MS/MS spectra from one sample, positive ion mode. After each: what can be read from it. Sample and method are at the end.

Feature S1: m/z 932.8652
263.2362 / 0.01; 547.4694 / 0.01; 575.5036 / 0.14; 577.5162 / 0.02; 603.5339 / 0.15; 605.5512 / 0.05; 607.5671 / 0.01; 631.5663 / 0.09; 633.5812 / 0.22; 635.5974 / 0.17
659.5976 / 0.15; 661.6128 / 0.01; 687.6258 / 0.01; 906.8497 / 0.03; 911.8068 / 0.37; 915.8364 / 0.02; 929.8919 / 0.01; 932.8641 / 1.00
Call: Assigned ions: 659.5976 C43H79O4+, 635.5974 C41H79O4+, 633.5812 C41H77O4+. triacylglycerol; TG 56:2; C59H110O6; [M+NH4]+. Eluted at 663 s.

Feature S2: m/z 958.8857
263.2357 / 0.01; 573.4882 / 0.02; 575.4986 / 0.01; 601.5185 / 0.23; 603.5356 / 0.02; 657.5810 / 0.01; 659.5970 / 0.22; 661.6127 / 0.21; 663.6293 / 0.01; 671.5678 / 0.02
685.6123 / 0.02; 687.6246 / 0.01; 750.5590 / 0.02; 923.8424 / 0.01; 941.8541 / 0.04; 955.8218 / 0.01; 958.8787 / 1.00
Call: triacylglycerol; TG 58:3; C61H112O6; [M+NH4]+. Eluted at 665 s.

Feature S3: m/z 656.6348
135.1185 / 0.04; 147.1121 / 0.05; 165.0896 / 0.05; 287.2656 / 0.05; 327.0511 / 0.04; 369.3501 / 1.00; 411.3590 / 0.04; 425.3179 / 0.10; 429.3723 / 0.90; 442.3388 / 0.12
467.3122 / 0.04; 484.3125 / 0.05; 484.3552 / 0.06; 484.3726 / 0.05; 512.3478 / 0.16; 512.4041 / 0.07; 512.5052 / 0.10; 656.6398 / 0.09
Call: Fragment formulas: 429.3723 C29H49O2+, 369.3501 C27H45+. Level 3: CE 17:0 | C44H78O2 | [M+NH4]+. Eluted at 667 s.

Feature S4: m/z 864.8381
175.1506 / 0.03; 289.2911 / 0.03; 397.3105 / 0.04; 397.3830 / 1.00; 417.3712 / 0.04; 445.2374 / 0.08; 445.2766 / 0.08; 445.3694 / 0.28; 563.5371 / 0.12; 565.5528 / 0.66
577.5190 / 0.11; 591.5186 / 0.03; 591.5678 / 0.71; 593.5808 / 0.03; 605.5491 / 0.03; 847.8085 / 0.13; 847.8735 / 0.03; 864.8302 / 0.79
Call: Fragment formulas: 847.8085 C55H107O5+, 591.5678 C39H75O3+, 565.5528 C37H73O3+, 397.3830 C29H49+. Likely formula C55H106O5 ([M+NH4]+, ion C55H110NO5+). Eluted at 669 s.

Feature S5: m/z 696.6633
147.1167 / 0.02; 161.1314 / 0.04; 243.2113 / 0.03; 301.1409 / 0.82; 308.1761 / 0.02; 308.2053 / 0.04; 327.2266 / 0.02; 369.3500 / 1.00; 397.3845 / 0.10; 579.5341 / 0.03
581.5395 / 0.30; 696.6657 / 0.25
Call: Level 3: CE 20:1 | C47H82O2 | [M+NH4]+. Eluted at 673 s.

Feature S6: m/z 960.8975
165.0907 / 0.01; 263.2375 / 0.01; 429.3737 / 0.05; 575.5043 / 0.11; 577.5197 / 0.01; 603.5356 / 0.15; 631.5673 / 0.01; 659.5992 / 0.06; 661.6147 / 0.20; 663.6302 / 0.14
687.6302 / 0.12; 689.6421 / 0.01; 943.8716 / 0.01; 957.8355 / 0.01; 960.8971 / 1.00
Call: Main product ions: 663.6302 C43H83O4+, 661.6147 C43H81O4+, 603.5356 C39H71O4+. Lipid: TG 58:2 (C61H114O6, [M+NH4]+). Eluted at 677 s.

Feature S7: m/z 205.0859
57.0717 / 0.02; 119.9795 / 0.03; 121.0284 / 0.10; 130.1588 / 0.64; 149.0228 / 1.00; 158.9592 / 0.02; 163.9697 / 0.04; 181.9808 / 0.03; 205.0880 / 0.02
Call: Fragments: 149.0228 C8H5O3+, 121.0284 C7H5O2+. Composition C12H13O3+; not identified further. Possibly formed in the source. Eluted at 685 s.

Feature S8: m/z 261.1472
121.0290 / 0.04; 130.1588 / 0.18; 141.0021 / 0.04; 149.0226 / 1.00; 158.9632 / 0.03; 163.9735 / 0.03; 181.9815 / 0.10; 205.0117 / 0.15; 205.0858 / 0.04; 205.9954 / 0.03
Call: Composition C16H21O3+; not identified further. This ion alone may not settle the call. Eluted at 685 s.

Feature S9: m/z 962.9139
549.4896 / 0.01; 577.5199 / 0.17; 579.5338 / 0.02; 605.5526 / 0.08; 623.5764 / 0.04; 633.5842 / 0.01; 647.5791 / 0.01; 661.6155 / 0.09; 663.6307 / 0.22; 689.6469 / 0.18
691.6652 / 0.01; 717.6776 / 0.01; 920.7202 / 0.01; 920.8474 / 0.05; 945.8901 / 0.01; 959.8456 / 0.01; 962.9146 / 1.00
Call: Main product ions: 689.6469 C45H85O4+, 663.6307 C43H83O4+, 661.6155 C43H81O4+, 605.5526 C39H73O4+, 579.5338 C37H71O4+, 577.5199 C37H69O4+. [M+NH4]+ of TG 58:1, C61H116O6 (rule-based lipid annotation). Eluted at 691 s.

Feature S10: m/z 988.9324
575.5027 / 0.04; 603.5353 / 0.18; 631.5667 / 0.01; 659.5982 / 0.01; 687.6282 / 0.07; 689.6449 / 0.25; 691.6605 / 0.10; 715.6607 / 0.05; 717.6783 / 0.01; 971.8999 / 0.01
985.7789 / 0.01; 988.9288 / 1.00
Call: Lipid: TG 60:2 (C63H118O6, [M+NH4]+). Only the total of carbons and double bonds is known. Eluted at 693 s.

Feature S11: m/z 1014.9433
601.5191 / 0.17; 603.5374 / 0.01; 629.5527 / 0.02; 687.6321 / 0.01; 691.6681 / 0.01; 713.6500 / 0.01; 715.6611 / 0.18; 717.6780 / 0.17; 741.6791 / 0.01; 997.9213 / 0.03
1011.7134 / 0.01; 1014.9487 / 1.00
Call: Level 3: TG 62:3 | C65H120O6 | [M+NH4]+. Eluted at 695 s.

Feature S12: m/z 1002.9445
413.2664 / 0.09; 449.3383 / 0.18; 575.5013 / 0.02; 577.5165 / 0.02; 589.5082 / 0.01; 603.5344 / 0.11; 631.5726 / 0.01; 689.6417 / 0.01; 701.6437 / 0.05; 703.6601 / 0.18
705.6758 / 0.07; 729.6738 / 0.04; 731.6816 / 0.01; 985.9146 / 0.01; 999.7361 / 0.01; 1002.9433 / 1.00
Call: Peaks explained: 705.6758 C46H89O4+, 703.6601 C46H87O4+, 603.5344 C39H71O4+, 449.3383 C31H45O2+. Lipid: TG 61:2 (C64H120O6, [M+NH4]+). Only the total of carbons and double bonds is known. Eluted at 702 s.

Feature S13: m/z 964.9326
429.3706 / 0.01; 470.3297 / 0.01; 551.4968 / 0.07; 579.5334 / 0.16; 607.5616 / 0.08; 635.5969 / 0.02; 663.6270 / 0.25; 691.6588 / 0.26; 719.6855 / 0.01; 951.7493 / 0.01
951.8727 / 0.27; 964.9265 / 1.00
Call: triacylglycerol; TG 58:0; C61H118O6; [M+NH4]+. Eluted at 704 s.

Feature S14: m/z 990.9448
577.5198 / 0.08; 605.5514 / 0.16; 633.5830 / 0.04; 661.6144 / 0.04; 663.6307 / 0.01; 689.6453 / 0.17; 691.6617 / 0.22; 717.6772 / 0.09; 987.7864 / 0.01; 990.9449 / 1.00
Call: Fragments: 691.6617 C45H87O4+, 689.6453 C45H85O4+, 605.5514 C39H73O4+. Lipid: TG 60:1 (C63H120O6, [M+NH4]+). Eluted at 706 s.

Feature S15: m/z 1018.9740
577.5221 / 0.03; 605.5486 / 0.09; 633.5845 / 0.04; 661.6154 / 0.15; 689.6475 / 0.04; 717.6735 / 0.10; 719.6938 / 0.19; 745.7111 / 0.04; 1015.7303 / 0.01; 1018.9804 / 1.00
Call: triacylglycerol; TG 62:1; C65H124O6; [M+NH4]+. Eluted at 727 s.

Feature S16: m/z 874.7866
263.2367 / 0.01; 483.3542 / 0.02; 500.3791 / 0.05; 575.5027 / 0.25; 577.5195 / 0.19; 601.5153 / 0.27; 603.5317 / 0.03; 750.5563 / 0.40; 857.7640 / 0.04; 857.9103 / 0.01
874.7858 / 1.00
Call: [M+NH4]+ of TG 52:3, C55H100O6 (rule-based lipid annotation). Eluted at 736 s.

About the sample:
Run type: pooled QC
Method: QTOF positive mode
Data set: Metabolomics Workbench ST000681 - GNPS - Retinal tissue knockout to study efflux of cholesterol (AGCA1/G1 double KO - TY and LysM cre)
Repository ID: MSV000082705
